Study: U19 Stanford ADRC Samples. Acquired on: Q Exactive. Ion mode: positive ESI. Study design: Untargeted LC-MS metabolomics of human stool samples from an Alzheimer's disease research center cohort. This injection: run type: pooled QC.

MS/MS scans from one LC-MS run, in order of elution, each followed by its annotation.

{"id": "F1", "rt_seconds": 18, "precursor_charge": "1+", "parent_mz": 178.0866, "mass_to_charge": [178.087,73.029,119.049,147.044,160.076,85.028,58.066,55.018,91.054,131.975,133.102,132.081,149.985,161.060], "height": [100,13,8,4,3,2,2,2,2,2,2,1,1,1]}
Fragment formulas: 147.044 C9H7O2+, 119.049 C8H7O+, 73.029 C3H5O2+. Ion formula probably C10H12NO2+.

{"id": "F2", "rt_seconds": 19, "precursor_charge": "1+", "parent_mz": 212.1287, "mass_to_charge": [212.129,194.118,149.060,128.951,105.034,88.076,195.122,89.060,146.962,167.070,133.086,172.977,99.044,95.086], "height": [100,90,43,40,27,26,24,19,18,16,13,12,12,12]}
The ion is C11H18NO3+.

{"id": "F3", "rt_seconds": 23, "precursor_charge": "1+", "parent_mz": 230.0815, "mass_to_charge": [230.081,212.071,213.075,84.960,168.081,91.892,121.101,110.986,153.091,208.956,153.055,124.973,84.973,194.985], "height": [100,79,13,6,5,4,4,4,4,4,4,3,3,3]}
Peaks explained: 212.071 C13H10NO2+, 168.081 C12H10N+, 153.055 C8H9O3+. Ion C13H12NO3+, likely [M+H]+ of C13H11NO3; structure open.
